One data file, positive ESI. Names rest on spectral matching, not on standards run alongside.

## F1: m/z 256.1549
95.0865:17.29 C7H11+ (C6H11NO4 lost)
97.0650:12.32 C6H9O+ (C7H13NO3 lost)
109.1018:17.63 C8H13+ (C5H9NO4 lost)
119.0857:11.74 C9H11+ (C4H11NO4 lost)
122.0728:11.33 C8H10O+•
123.0812:23.43
137.0966:100.00 C9H13O+ (C4H9NO3 lost)
138.0989:9.25
139.0755:38.26 C8H11O2+ (C5H11NO2 lost)
179.1084:12.95
Interpretation: The ion is C13H22NO4+. Confidence 0.97. Retention 11.0 min.

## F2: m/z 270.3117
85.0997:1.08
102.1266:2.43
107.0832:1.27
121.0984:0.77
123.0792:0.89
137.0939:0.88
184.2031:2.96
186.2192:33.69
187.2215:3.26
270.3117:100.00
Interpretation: Unassigned. Retention 6.7 min.

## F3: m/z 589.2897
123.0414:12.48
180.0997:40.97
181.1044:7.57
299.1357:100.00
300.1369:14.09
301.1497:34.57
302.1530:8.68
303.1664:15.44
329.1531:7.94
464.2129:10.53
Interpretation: Unknown. Retention 7.0 min.

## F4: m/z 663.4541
383.1396:8.79 C22H24O4P+
439.2034:37.21 C26H32O4P+
440.2059:7.27
495.2659:100.00 C30H40O4P+ (C12H24 lost)
496.2698:35.03
551.3293:59.42 C34H48O4P+ (C8H16 lost)
552.3326:19.45
607.3909:33.08 C38H56O4P+ (C4H8 lost)
608.3953:12.25
663.4542:12.07 precursor
Interpretation: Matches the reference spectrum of Tris(2,4-di-tert-butylphenyl)phosphate. Formula C42H63O4P, ion [M+H]+, structure CC(C)(C)c1ccc(OP(=O)(Oc2ccc(C(C)(C)C)cc2C(C)(C)C)Oc2ccc(C(C)(C)C)cc2C(C)(C)C)c(C(C)(C)C)c1. Retention 11.5 min.

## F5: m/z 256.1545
95.0857:16.83 C7H11+ (C6H11NO4 lost)
98.0602:12.57 C5H8NO+ (C8H14O3 lost)
99.0432:8.12 C5H7O2+ (C8H15NO2 lost)
109.1004:11.74 C8H13+ (C5H9NO4 lost)
119.0852:8.84 C9H11+ (C4H11NO4 lost)
123.0800:23.80
137.0963:100.00 C9H13O+ (C4H9NO3 lost)
138.0986:9.83
139.0753:23.82 C8H11O2+ (C5H11NO2 lost)
179.1072:20.25 C11H15O2+ (C2H7NO2 lost)
Interpretation: The ion is C13H22NO4+. Confidence 0.97. Retention 11.0 min.

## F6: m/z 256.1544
95.0858:21.96 C7H11+ (C6H11NO4 lost)
97.0649:9.99 C6H9O+ (C7H13NO3 lost)
99.0438:7.47 C5H7O2+ (C8H15NO2 lost)
109.1009:17.82 C8H13+ (C5H9NO4 lost)
122.0722:8.45
123.0809:22.36
137.0965:100.00 C9H13O+ (C4H9NO3 lost)
138.0995:7.81
139.0755:32.57 C8H11O2+ (C5H11NO2 lost)
179.1074:18.48 C11H15O2+ (C2H7NO2 lost)
Interpretation: The ion is C13H22NO4+. Confidence 0.97. Retention 10.9 min.

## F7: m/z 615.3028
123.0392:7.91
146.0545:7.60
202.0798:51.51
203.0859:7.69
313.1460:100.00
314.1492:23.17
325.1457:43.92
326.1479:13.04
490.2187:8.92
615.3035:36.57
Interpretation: Unknown. Retention 5.8 min.

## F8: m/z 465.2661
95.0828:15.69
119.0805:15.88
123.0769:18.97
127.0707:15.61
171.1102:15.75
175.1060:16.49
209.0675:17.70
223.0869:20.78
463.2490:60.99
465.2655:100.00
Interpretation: No annotation. Retention 5.5 min.

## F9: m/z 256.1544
95.0863:18.12 C7H11+ (C6H11NO4 lost)
98.0621:7.39
109.1015:21.33 C8H13+ (C5H9NO4 lost)
111.0816:9.56
122.0718:9.19
123.0797:33.69
137.0966:100.00 C9H13O+ (C4H9NO3 lost)
138.1006:7.58
139.0759:28.76 C8H11O2+ (C5H11NO2 lost)
179.1069:16.32 C11H15O2+ (C2H7NO2 lost)
Interpretation: The ion is C13H22NO4+. Confidence 0.97. Retention 11.5 min.

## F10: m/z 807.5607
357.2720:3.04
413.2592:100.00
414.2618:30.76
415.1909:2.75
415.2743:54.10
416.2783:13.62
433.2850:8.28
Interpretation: No confident match or formula. Retention 6.5 min.

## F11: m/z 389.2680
145.1015:46.41 C11H13+
159.1173:38.75 C12H15+
197.1326:60.40 C15H17+ (C9H20O4 lost)
199.1483:46.66 C15H19+ (C9H18O4 lost)
213.1636:39.36 C16H21+ (C8H16O4 lost)
225.1636:37.92 C17H21+ (C7H16O4 lost)
243.1377:100.00 C16H19O2+ (C8H18O2 lost)
307.2418:79.39 C23H31+ (CH6O4 lost)
335.2371:79.25 C24H31O+ (3 H2O lost)
353.2471:99.46 C24H33O2+ (2 H2O lost)
Interpretation: The ion is C24H37O4+. Confidence 1.00. Retention 5.4 min.

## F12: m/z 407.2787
145.1012:22.01 C11H13+
197.1327:30.00 C15H17+
199.1480:24.43 C15H19+
213.1639:46.70 C16H21+ (C8H18O5 lost)
243.1382:84.77
307.2420:71.09 C23H31+ (CH8O5 lost)
335.2371:37.84 C24H31O+ (H8O4 lost)
353.2472:100.00 C24H33O2+ (3 H2O lost)
354.2510:24.16
371.2576:21.04 C24H35O3+ (2 H2O lost)
Interpretation: C24H38O5, seen as [M+H]+. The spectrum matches 3-alpha-7-beta-12-keto, C1CC(O)CC2CC(O)C3C(CC(=O)C4(C)C(C(C)CCC(=O)O)CCC34)C12C (MSI level 2). Retention 5.4 min.

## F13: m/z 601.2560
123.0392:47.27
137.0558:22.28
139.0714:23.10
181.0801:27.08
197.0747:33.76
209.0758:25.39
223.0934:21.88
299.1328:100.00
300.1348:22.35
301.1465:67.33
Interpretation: No confident match or formula. Retention 5.6 min.

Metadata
Sample origin: Homo sapiens
Instrument: maXis
Preparation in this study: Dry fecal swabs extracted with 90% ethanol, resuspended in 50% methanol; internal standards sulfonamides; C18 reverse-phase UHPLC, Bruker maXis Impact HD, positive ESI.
Study design: Untargeted LC-MS/MS of human fecal swab extracts to test swab collection and wash extraction for a feeding study. Samples are fecal swabs, run with extraction blanks and standard mixes.
Sample metadata: method: C18 RP-UHPLC, positive ESI, Bruker maXis Impact HD; material: feces (swab extract); extract: 90% ethanol, resuspended in 50% methanol
Project: feeding study
Keywords: human, fecal, swab wash test
